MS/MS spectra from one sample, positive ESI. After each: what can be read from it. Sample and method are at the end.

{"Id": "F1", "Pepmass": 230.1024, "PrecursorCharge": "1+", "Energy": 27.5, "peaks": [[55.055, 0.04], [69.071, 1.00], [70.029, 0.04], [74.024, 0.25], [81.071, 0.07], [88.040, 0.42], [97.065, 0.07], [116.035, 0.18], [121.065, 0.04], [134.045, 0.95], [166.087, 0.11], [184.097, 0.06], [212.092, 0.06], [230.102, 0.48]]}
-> Likely formula C10H15NO5 ([M+H]+, ion C10H16NO5+). Confidence 0.91.
Peaks: 69.071 = C5H9+ | 70.029 = C3H4NO+ | 74.024 = C2H4NO2+ | 81.071 = C6H9+ | 88.040 = C3H6NO2+ | 97.065 = C6H9O+ | 116.035 = C4H6NO3+ | 121.065 = C8H9O+ | 134.045 = C4H8NO4+ loss of C6H8O | 166.087 = C9H12NO2+ loss of CH2O2 + H2O | 184.097 = C9H14NO3+ loss of CH2O2 | 212.092 = C10H14NO4+ loss of H2O | 230.102 = C10H16NO5+ (precursor)
Candidates for C10H15NO5 [M+H]+, with the chance of each: 2-(cyclopentanecarbonylamino)butanedioic acid, O=C(O)CC(NC(=O)C1CCCC1)C(=O)O (12%) | CCCC=CC(=O)NC(CC(=O)O)C(=O)O (in silico) (11%) | something else (77%)

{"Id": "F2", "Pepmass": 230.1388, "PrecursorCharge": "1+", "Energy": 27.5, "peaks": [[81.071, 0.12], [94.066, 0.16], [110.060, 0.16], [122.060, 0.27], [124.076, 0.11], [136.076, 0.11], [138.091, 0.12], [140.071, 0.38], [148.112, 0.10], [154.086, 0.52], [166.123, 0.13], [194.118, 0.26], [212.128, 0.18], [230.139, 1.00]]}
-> The ion is C11H20NO4+. Confidence 0.99.
Peaks: 81.071 = C6H9+ | 94.066 = C6H8N+ | 110.060 = C6H8NO+ | 122.060 = C7H8NO+ | 124.076 = C7H10NO+ | 136.076 = C8H10NO+ loss of C3H10O3 | 138.091 = C8H12NO+ loss of C3H8O3 | 140.071 = C7H10NO2+ loss of C4H10O2 | 148.112 = C10H14N+ loss of CH6O4 | 154.086 = C8H12NO2+ loss of C3H8O2 | 166.123 = C10H16NO+ loss of CH2O2 + H2O | 194.118 = C11H16NO2+ loss of 2 H2O | 212.128 = C11H18NO3+ loss of H2O | 230.139 = C11H20NO4+ (precursor)

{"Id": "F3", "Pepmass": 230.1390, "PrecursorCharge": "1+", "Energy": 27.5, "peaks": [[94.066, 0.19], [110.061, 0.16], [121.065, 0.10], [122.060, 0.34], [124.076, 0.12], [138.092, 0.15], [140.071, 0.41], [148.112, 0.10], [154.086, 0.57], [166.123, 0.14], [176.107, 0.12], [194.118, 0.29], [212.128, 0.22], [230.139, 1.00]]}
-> The ion is C11H20NO4+. Confidence 0.99.
Peaks: 94.066 = C6H8N+ | 110.061 = C6H8NO+ | 121.065 = C8H9O+ | 122.060 = C7H8NO+ | 124.076 = C7H10NO+ | 138.092 = C8H12NO+ loss of C3H8O3 | 140.071 = C7H10NO2+ loss of C4H10O2 | 148.112 = C10H14N+ loss of CH6O4 | 154.086 = C8H12NO2+ loss of C3H8O2 | 166.123 = C10H16NO+ loss of CH2O2 + H2O | 176.107 = C11H14NO+ loss of 3 H2O | 194.118 = C11H16NO2+ loss of 2 H2O | 212.128 = C11H18NO3+ loss of H2O | 230.139 = C11H20NO4+ (precursor)

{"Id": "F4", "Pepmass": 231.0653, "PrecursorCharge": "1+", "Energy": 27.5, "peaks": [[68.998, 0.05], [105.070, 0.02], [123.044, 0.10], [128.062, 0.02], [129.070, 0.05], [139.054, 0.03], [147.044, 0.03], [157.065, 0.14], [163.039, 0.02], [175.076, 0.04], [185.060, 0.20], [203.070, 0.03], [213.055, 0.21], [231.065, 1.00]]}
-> Likely formula C13H10O4 ([M+H]+, ion C13H11O4+). Confidence 0.91.
Peaks: 68.998 = C3HO2+ | 123.044 = C7H7O2+ | 128.062 = C10H8+• | 129.070 = C10H9+ | 139.054 = C11H7+ loss of C2H4O4 | 147.044 = C9H7O2+ loss of C4H4O2 | 157.065 = C11H9O+ loss of C2H2O3 | 163.039 = C9H7O3+ loss of C4H4O | 175.076 = C11H11O2+ loss of C2O2 | 185.060 = C12H9O2+ loss of CH2O2 | 203.070 = C12H11O3+ loss of CO | 213.055 = C13H9O3+ loss of H2O | 231.065 = C13H11O4+ (precursor)

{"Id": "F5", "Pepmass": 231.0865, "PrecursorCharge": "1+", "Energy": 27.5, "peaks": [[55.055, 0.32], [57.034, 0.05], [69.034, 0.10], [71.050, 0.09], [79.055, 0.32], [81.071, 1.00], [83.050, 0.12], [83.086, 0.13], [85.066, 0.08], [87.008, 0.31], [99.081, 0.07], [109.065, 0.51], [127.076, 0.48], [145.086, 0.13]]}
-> The ion is C10H15O6+. Confidence 0.99.
Peaks: 55.055 = C4H7+ | 57.034 = C3H5O+ | 69.034 = C4H5O+ | 71.050 = C4H7O+ | 79.055 = C6H7+ | 81.071 = C6H9+ | 83.050 = C5H7O+ | 83.086 = C6H11+ | 85.066 = C5H9O+ | 87.008 = C3H3O3+ | 99.081 = C6H11O+ | 109.065 = C7H9O+ | 127.076 = C7H11O2+ | 145.086 = C7H13O3+ loss of C3H2O3

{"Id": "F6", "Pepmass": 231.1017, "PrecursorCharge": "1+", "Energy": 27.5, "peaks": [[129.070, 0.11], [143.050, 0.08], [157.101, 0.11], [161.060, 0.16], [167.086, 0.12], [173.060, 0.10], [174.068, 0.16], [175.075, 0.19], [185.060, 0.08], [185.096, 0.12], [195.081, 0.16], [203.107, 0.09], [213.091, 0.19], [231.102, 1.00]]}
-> The ion is C14H15O3+. Confidence 1.00.
Peaks: 129.070 = C10H9+ | 143.050 = C10H7O+ loss of C4H8O2 | 157.101 = C12H13+ loss of C2H2O3 | 161.060 = C10H9O2+ loss of C4H6O | 167.086 = C13H11+ loss of CH2O2 + H2O | 173.060 = C11H9O2+ loss of C3H6O | 174.068 = C11H10O2+• | 175.075 = C11H11O2+ loss of C3H4O | 185.060 = C12H9O2+ loss of C2H6O | 185.096 = C13H13O+ loss of CH2O2 | 195.081 = C14H11O+ loss of 2 H2O | 203.107 = C13H15O2+ loss of CO | 213.091 = C14H13O2+ loss of H2O | 231.102 = C14H15O3+ (precursor)

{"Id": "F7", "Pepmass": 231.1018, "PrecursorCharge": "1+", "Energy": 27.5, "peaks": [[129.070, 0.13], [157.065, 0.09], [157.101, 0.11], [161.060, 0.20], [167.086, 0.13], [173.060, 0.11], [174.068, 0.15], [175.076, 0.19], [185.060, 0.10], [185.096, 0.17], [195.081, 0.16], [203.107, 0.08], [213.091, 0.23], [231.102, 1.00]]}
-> The ion is C14H15O3+. Confidence 1.00.
Peaks: 129.070 = C10H9+ | 157.065 = C11H9O+ loss of C3H6O2 | 157.101 = C12H13+ loss of C2H2O3 | 161.060 = C10H9O2+ loss of C4H6O | 167.086 = C13H11+ loss of CH2O2 + H2O | 173.060 = C11H9O2+ loss of C3H6O | 174.068 = C11H10O2+• | 175.076 = C11H11O2+ loss of C3H4O | 185.060 = C12H9O2+ loss of C2H6O | 185.096 = C13H13O+ loss of CH2O2 | 195.081 = C14H11O+ loss of 2 H2O | 203.107 = C13H15O2+ loss of CO | 213.091 = C14H13O2+ loss of H2O | 231.102 = C14H15O3+ (precursor)

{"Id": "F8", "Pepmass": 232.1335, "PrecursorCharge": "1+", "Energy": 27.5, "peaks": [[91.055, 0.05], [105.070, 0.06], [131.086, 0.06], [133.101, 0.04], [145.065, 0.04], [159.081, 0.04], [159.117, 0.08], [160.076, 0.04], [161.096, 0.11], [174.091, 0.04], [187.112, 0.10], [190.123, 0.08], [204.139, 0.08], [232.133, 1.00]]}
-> The ion is C14H18NO2+. Confidence 0.99.
Peaks: 91.055 = C7H7+ | 105.070 = C8H9+ | 131.086 = C10H11+ | 133.101 = C10H13+ loss of C4H5NO2 | 145.065 = C10H9O+ loss of C4H9NO | 159.081 = C11H11O+ loss of C3H7NO | 159.117 = C12H15+ loss of C2H3NO2 | 160.076 = C10H10NO+ loss of C4H8O | 161.096 = C11H13O+ loss of C3H5NO | 174.091 = C11H12NO+ loss of C3H6O | 187.112 = C13H15O+ loss of CH3NO | 190.123 = C12H16NO+ loss of C2H2O | 204.139 = C13H18NO+ loss of CO | 232.133 = C14H18NO2+ (precursor)

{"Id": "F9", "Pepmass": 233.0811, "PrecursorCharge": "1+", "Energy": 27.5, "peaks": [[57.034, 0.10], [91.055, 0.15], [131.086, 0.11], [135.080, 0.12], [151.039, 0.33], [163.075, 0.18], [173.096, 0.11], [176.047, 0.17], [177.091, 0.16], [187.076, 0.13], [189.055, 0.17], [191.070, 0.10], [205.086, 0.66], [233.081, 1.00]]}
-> The ion is C13H13O4+. Confidence 1.00.
Peaks: 57.034 = C3H5O+ | 91.055 = C7H7+ | 131.086 = C10H11+ | 135.080 = C9H11O+ loss of C4H2O3 | 151.039 = C8H7O3+ loss of C5H6O | 163.075 = C10H11O2+ loss of C3H2O2 | 176.047 = C10H8O3+• | 177.091 = C11H13O2+ loss of C2O2 | 187.076 = C12H11O2+ loss of CH2O2 | 189.055 = C11H9O3+ loss of C2H4O | 191.070 = C11H11O3+ loss of C2H2O | 205.086 = C12H13O3+ loss of CO | 233.081 = C13H13O4+ (precursor)
Candidates for C13H14O5 [M+H-H2O]+, with the chance of each: Citrinin, CC1=C2C(=COC(C)C2C)C(=O)C(C(=O)O)=C1O (17%) | something else (83%)

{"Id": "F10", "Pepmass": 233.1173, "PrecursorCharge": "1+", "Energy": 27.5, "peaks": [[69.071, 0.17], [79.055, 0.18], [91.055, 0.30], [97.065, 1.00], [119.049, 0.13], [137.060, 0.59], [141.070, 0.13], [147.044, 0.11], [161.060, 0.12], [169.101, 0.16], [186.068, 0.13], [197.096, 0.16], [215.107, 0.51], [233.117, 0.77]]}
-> The ion is C14H17O3+. Confidence 0.99.
Peaks: 69.071 = C5H9+ | 79.055 = C6H7+ | 91.055 = C7H7+ | 97.065 = C6H9O+ | 119.049 = C8H7O+ | 137.060 = C8H9O2+ loss of C6H8O | 141.070 = C11H9+ loss of C3H8O3 | 147.044 = C9H7O2+ loss of C5H10O | 161.060 = C10H9O2+ loss of C4H8O | 169.101 = C13H13+ loss of CH2O2 + H2O | 186.068 = C12H10O2+• | 197.096 = C14H13O+ loss of 2 H2O | 215.107 = C14H15O2+ loss of H2O | 233.117 = C14H17O3+ (precursor)

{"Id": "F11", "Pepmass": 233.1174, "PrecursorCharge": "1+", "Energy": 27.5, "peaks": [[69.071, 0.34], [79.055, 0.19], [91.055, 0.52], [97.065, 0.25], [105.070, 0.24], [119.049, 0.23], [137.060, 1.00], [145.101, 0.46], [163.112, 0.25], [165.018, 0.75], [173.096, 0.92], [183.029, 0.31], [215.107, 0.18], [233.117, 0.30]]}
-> The ion is C14H17O3+. Confidence 1.00.
Peaks: 69.071 = C5H9+ | 79.055 = C6H7+ | 91.055 = C7H7+ | 97.065 = C6H9O+ | 105.070 = C8H9+ | 119.049 = C8H7O+ | 137.060 = C8H9O2+ loss of C6H8O | 145.101 = C11H13+ loss of C3H4O3 | 163.112 = C11H15O+ loss of C3H2O2 | 173.096 = C12H13O+ loss of C2H4O2 | 215.107 = C14H15O2+ loss of H2O | 233.117 = C14H17O3+ (precursor)

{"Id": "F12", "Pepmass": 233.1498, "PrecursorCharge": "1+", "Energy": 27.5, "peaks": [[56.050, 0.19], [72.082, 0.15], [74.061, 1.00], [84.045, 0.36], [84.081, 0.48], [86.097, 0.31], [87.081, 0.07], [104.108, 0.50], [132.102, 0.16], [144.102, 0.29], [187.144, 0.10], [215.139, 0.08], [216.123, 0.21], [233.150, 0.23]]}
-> Likely formula C10H20N2O4 ([M+H]+, ion C10H21N2O4+). Class: Carboxylic acids and derivatives. Confidence 0.96.
Peaks: 56.050 = C3H6N+ | 72.082 = C4H10N+ | 74.061 = C3H8NO+ | 84.045 = C4H6NO+ | 84.081 = C5H10N+ | 86.097 = C5H12N+ | 87.081 = C5H11O+ | 104.108 = C5H14NO+ | 132.102 = C6H14NO2+ | 144.102 = C7H14NO2+ loss of C3H7NO2 | 187.144 = C9H19N2O2+ loss of CH2O2 | 215.139 = C10H19N2O3+ loss of H2O | 216.123 = C10H18NO4+ loss of NH3 | 233.150 = C10H21N2O4+ (precursor)

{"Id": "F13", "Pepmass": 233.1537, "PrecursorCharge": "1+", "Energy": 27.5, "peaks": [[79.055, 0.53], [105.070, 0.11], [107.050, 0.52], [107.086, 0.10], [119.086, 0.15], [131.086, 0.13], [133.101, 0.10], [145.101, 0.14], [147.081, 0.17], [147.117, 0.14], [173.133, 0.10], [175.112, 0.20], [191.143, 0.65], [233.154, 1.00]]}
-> The ion is C15H21O2+. Confidence 1.00.
Peaks: 79.055 = C6H7+ | 105.070 = C8H9+ | 107.050 = C7H7O+ | 107.086 = C8H11+ | 119.086 = C9H11+ | 131.086 = C10H11+ | 133.101 = C10H13+ | 145.101 = C11H13+ loss of C4H8O2 | 147.081 = C10H11O+ loss of C5H10O | 147.117 = C11H15+ loss of C4H6O2 | 173.133 = C13H17+ loss of C2H4O2 | 175.112 = C12H15O+ loss of C3H6O | 191.143 = C13H19O+ loss of C2H2O | 233.154 = C15H21O2+ (precursor)

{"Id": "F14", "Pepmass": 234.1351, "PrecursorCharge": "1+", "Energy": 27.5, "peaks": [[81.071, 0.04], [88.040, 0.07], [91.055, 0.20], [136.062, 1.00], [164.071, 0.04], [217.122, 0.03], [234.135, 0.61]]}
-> Likely formula C11H15N5O ([M+H]+, ion C11H16N5O+). Class: Imidazopyrimidines. Confidence 0.95.
Peaks: 91.055 = C7H7+ | 136.062 = C5H6N5+ loss of C6H10O | 234.135 = C11H16N5O+ (precursor)
Candidates for C11H15N5O [M+H]+, with the chance of each: 9-(5-ethyloxolan-2-yl)purin-6-amine, CCC1CCC(n2cnc3c(N)ncnc32)O1 (4%) | 9-[(2R,4S,5R)-4,5-dimethyloxolan-2-yl]purin-6-amine, CC1CC(n2cnc3c(N)ncnc32)OC1C (4%) | 9-[(5R)-3,5-dimethyloxolan-2-yl]purin-6-amine, CC1CC(C)C(n2cnc3c(N)ncnc32)O1 (3%) | something else (89%)

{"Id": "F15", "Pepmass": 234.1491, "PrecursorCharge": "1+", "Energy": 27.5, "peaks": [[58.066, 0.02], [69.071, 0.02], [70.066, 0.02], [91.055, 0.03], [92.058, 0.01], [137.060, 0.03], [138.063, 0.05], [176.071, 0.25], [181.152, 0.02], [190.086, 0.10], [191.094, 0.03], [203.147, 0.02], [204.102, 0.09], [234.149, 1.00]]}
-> The ion is C14H20NO2+. Confidence 0.98.
Peaks: 58.066 = C3H8N+ | 69.071 = C5H9+ | 70.066 = C4H8N+ | 91.055 = C7H7+ | 137.060 = C8H9O2+ loss of C6H11N | 176.071 = C10H10NO2+ loss of C4H10 | 190.086 = C11H12NO2+ loss of C3H8 | 191.094 = C11H13NO2+• | 204.102 = C12H14NO2+ loss of C2H6 | 234.149 = C14H20NO2+ (precursor)

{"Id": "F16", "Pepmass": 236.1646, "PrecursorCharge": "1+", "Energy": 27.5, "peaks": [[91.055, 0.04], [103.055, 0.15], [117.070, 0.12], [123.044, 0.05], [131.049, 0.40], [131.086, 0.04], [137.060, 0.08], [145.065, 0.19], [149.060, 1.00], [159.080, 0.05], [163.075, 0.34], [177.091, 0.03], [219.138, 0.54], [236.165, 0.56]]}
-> The ion is C14H22NO2+. Class: Tetrahydroisoquinolines. Confidence 1.00.
Peaks: 103.055 = C8H7+ | 117.070 = C9H9+ | 123.044 = C7H7O2+ | 137.060 = C8H9O2+ loss of C6H13N | 149.060 = C9H9O2+ loss of C5H13N | 159.080 = C11H11O+ loss of C3H11NO | 163.075 = C10H11O2+ loss of C4H11N | 219.138 = C14H19O2+ loss of NH3 | 236.165 = C14H22NO2+ (precursor)

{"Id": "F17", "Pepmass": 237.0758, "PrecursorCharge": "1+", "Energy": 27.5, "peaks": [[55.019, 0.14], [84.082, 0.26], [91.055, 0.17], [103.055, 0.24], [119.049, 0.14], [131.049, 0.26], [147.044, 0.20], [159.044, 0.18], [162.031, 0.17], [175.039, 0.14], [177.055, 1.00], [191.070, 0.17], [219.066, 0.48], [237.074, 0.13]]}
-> Best formula C12H12O5 as [M+H]+; not identified further.
Peaks: 55.019 = C3H3O+ | 91.055 = C7H7+ | 103.055 = C8H7+ | 119.049 = C8H7O+ | 131.049 = C9H7O+ | 147.044 = C9H7O2+ loss of C3H6O3 | 159.044 = C10H7O2+ loss of C2H6O3 | 162.031 = C9H6O3+• | 175.039 = C10H7O3+ loss of C2H6O2 | 177.055 = C10H9O3+ loss of C2H4O2 | 191.070 = C11H11O3+ loss of CH2O2 | 219.066 = C12H11O4+ loss of H2O | 237.074 = C12H13O5+ (precursor)

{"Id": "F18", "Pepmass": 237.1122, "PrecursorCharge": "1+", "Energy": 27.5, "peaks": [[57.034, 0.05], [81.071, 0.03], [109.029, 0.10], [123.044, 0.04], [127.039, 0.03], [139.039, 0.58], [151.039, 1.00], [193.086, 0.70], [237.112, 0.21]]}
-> The ion is C13H17O4+. Confidence 0.99.
Peaks: 57.034 = C3H5O+ | 109.029 = C6H5O2+ | 123.044 = C7H7O2+ | 139.039 = C7H7O3+ loss of C6H10O | 151.039 = C8H7O3+ loss of C5H10O | 193.086 = C11H13O3+ loss of C2H4O | 237.112 = C13H17O4+ (precursor)

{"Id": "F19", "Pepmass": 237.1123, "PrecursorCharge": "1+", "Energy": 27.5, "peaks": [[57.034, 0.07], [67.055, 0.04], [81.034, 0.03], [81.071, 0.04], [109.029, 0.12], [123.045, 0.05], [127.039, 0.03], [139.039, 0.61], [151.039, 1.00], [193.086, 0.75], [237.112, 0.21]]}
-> The ion is C13H17O4+. Confidence 0.99.
Peaks: 57.034 = C3H5O+ | 81.071 = C6H9+ | 109.029 = C6H5O2+ | 123.045 = C7H7O2+ | 139.039 = C7H7O3+ loss of C6H10O | 151.039 = C8H7O3+ loss of C5H10O | 193.086 = C11H13O3+ loss of C2H4O | 237.112 = C13H17O4+ (precursor)

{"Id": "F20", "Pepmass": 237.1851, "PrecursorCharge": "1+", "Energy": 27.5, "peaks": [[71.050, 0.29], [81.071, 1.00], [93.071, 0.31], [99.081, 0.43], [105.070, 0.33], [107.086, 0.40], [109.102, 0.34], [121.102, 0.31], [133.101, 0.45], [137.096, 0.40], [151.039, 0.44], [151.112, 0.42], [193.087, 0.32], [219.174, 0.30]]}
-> The ion is C15H25O2+. Confidence 1.00.
Peaks: 71.050 = C4H7O+ | 81.071 = C6H9+ | 93.071 = C7H9+ | 99.081 = C6H11O+ | 105.070 = C8H9+ | 107.086 = C8H11+ | 109.102 = C8H13+ | 121.102 = C9H13+ | 133.101 = C10H13+ | 137.096 = C9H13O+ | 151.112 = C10H15O+ loss of C5H10O | 219.174 = C15H23O+ loss of H2O

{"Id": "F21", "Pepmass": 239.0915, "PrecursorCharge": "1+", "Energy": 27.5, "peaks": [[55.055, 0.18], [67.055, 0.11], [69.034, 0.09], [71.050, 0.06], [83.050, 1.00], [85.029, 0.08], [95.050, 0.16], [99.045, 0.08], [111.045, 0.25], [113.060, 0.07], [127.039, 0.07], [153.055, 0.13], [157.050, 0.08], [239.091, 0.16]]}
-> The ion is C12H15O5+. Confidence 0.96.
Peaks: 55.055 = C4H7+ | 67.055 = C5H7+ | 69.034 = C4H5O+ | 71.050 = C4H7O+ | 83.050 = C5H7O+ | 85.029 = C4H5O2+ | 95.050 = C6H7O+ | 99.045 = C5H7O2+ | 111.045 = C6H7O2+ | 113.060 = C6H9O2+ | 127.039 = C6H7O3+ | 153.055 = C8H9O3+ loss of C4H6O2 | 157.050 = C7H9O4+ loss of C5H6O | 239.091 = C12H15O5+ (precursor)

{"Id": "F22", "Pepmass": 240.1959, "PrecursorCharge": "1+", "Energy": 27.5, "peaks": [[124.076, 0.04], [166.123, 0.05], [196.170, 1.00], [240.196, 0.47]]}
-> The ion is C14H26NO2+. Confidence 0.98.
Peaks: 124.076 = C7H10NO+ | 166.123 = C10H16NO+ loss of C4H10O | 196.170 = C12H22NO+ loss of C2H4O | 240.196 = C14H26NO2+ (precursor)

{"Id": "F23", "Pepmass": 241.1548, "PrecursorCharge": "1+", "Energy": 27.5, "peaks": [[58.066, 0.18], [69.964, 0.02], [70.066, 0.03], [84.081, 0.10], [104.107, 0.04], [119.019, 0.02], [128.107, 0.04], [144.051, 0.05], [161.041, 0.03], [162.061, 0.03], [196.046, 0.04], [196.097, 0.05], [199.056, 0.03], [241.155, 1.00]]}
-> The ion is C12H21N2O3+. Confidence 0.92.
Peaks: 58.066 = C3H8N+ | 70.066 = C4H8N+ | 84.081 = C5H10N+ | 104.107 = C5H14NO+ | 128.107 = C7H14NO+ | 196.097 = C10H14NO3+ loss of C2H7N | 241.155 = C12H21N2O3+ (precursor)

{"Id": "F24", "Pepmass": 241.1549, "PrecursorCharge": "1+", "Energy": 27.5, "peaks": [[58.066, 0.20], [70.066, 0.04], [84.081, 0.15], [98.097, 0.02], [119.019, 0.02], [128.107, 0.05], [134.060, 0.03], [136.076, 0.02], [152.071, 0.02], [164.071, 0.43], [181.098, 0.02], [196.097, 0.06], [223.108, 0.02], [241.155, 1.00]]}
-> The ion is C12H21N2O3+. Confidence 0.99.
Peaks: 58.066 = C3H8N+ | 70.066 = C4H8N+ | 84.081 = C5H10N+ | 98.097 = C6H12N+ | 128.107 = C7H14NO+ | 136.076 = C8H10NO+ | 152.071 = C8H10NO2+ loss of C4H11NO | 164.071 = C9H10NO2+ loss of C3H11NO | 181.098 = C9H13N2O2+ loss of C3H8O | 196.097 = C10H14NO3+ loss of C2H7N | 241.155 = C12H21N2O3+ (precursor)

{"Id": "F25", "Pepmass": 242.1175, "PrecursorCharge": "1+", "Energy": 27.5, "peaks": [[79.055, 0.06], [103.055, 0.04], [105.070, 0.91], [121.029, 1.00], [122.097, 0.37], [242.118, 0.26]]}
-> The ion is C15H16NO2+. Class: Benzene and substituted derivatives. Confidence 1.00.
Peaks: 79.055 = C6H7+ | 103.055 = C8H7+ | 105.070 = C8H9+ | 121.029 = C7H5O2+ | 122.097 = C8H12N+ | 242.118 = C15H16NO2+ (precursor)

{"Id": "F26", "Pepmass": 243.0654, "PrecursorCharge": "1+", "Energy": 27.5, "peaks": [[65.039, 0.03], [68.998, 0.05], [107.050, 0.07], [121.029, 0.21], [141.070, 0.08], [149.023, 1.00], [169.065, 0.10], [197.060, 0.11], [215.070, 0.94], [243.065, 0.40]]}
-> Likely formula C14H10O4 ([M+H]+, ion C14H11O4+). Confidence 0.86.
Peaks: 68.998 = C3HO2+ | 107.050 = C7H7O+ | 121.029 = C7H5O2+ | 141.070 = C11H9+ | 149.023 = C8H5O3+ loss of C6H6O | 169.065 = C12H9O+ loss of C2H2O3 | 197.060 = C13H9O2+ loss of CH2O2 | 215.070 = C13H11O3+ loss of CO | 243.065 = C14H11O4+ (precursor)
Candidates for C14H10O4 [M+H]+, with the chance of each: 6-hydroxy-3-(4-hydroxyphenyl)-3H-1-benzofuran-2-one, O=C1Oc2cc(O)ccc2C1c1ccc(O)cc1 (22%) | something else (78%)

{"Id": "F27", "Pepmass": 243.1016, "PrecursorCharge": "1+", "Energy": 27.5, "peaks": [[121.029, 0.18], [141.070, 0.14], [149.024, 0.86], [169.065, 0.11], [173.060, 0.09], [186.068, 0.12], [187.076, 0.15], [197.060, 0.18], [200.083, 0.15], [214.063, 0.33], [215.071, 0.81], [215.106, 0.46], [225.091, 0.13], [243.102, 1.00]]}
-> The ion is C15H15O3+. Confidence 1.00.
Peaks: 121.029 = C7H5O2+ | 141.070 = C11H9+ | 149.024 = C8H5O3+ loss of C7H10 | 169.065 = C12H9O+ loss of C3H6O2 | 173.060 = C11H9O2+ loss of C4H6O | 186.068 = C12H10O2+• | 187.076 = C12H11O2+ loss of C3H4O | 197.060 = C13H9O2+ loss of C2H6O | 200.083 = C13H12O2+• | 214.063 = C13H10O3+• | 215.071 = C13H11O3+ loss of C2H4 | 215.106 = C14H15O2+ loss of CO | 225.091 = C15H13O2+ loss of H2O | 243.102 = C15H15O3+ (precursor)
Candidates for C15H14O3 [M+H]+, with the chance of each: Dunnione, (S)-, CC1OC2=C(C(=O)C(=O)c3ccccc32)C1(C)C (10%) | something else (90%)

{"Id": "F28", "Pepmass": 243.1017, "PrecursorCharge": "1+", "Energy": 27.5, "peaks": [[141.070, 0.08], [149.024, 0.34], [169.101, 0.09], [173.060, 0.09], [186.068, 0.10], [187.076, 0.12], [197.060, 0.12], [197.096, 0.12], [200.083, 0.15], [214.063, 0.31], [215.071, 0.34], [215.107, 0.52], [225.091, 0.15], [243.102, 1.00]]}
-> The ion is C15H15O3+. Confidence 1.00.
Peaks: 141.070 = C11H9+ | 149.024 = C8H5O3+ loss of C7H10 | 169.101 = C13H13+ loss of C2H2O3 | 173.060 = C11H9O2+ loss of C4H6O | 186.068 = C12H10O2+• | 187.076 = C12H11O2+ loss of C3H4O | 197.060 = C13H9O2+ loss of C2H6O | 197.096 = C14H13O+ loss of CH2O2 | 200.083 = C13H12O2+• | 214.063 = C13H10O3+• | 215.071 = C13H11O3+ loss of C2H4 | 215.107 = C14H15O2+ loss of CO | 225.091 = C15H13O2+ loss of H2O | 243.102 = C15H15O3+ (precursor)
Candidates for C15H14O3 [M+H]+, with the chance of each: Dunnione, (S)-, CC1OC2=C(C(=O)C(=O)c3ccccc32)C1(C)C (10%) | something else (90%)

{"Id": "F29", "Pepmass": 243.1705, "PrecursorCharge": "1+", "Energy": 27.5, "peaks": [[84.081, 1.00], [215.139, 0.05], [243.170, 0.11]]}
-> The ion is C12H23N2O3+. Class: Carboxylic acids and derivatives. Confidence 0.99.
Peaks: 84.081 = C5H10N+ | 215.139 = C10H19N2O3+ loss of C2H4 | 243.170 = C12H23N2O3+ (precursor)

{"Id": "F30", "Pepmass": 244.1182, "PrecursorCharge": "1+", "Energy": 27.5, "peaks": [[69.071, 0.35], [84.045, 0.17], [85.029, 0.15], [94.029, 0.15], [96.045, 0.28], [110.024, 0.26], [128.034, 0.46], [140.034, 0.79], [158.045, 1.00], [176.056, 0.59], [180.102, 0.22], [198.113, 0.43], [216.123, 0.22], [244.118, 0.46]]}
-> The ion is C11H18NO5+. Confidence 0.99.
Peaks: 69.071 = C5H9+ | 84.045 = C4H6NO+ | 85.029 = C4H5O2+ | 94.029 = C5H4NO+ | 96.045 = C5H6NO+ | 110.024 = C5H4NO2+ | 128.034 = C5H6NO3+ | 140.034 = C6H6NO3+ | 158.045 = C6H8NO4+ loss of C5H10O | 176.056 = C6H10NO5+ loss of C5H8 | 180.102 = C10H14NO2+ loss of CH2O2 + H2O | 198.113 = C10H16NO3+ loss of CH2O2 | 216.123 = C10H18NO4+ loss of CO | 244.118 = C11H18NO5+ (precursor)

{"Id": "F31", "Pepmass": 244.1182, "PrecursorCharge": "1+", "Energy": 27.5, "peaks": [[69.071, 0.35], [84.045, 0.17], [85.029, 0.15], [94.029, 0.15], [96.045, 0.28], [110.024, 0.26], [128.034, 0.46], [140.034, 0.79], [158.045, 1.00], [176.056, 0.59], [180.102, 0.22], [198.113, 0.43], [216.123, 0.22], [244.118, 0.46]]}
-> The ion is C11H18NO5+. Confidence 0.99.
Peaks: 69.071 = C5H9+ | 84.045 = C4H6NO+ | 85.029 = C4H5O2+ | 94.029 = C5H4NO+ | 96.045 = C5H6NO+ | 110.024 = C5H4NO2+ | 128.034 = C5H6NO3+ | 140.034 = C6H6NO3+ | 158.045 = C6H8NO4+ loss of C5H10O | 176.056 = C6H10NO5+ loss of C5H8 | 180.102 = C10H14NO2+ loss of CH2O2 + H2O | 198.113 = C10H16NO3+ loss of CH2O2 | 216.123 = C10H18NO4+ loss of CO | 244.118 = C11H18NO5+ (precursor)

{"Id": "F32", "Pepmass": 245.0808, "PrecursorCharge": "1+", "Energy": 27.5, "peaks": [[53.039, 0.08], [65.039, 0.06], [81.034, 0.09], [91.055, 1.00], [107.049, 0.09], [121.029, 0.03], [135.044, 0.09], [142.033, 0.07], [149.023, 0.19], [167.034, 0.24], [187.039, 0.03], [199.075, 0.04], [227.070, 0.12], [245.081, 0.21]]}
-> Likely formula C14H12O4 ([M+H]+, ion C14H13O4+). Confidence 0.95.
Peaks: 53.039 = C4H5+ | 65.039 = C5H5+ | 81.034 = C5H5O+ | 91.055 = C7H7+ | 107.049 = C7H7O+ | 135.044 = C8H7O2+ | 149.023 = C8H5O3+ loss of C6H8O | 167.034 = C8H7O4+ loss of C6H6 | 227.070 = C14H11O3+ loss of H2O | 245.081 = C14H13O4+ (precursor)

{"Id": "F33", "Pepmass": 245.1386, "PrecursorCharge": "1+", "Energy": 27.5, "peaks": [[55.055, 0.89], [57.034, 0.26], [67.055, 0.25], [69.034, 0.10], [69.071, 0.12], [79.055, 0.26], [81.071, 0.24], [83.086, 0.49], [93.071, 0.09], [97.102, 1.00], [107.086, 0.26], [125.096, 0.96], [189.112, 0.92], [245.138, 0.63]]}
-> The ion is C12H21O5+. Confidence 1.00.
Peaks: 55.055 = C4H7+ | 57.034 = C3H5O+ | 67.055 = C5H7+ | 69.034 = C4H5O+ | 69.071 = C5H9+ | 79.055 = C6H7+ | 81.071 = C6H9+ | 83.086 = C6H11+ | 93.071 = C7H9+ | 97.102 = C7H13+ | 107.086 = C8H11+ | 125.096 = C8H13O+ | 189.112 = C9H17O4+ loss of C3H4O | 245.138 = C12H21O5+ (precursor)

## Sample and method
Species named by the depositors: Saraca dives
Acquired on: Q Exactive
Project: Reference metabolome of Saraca dives, several tissues, redundant spectra removed
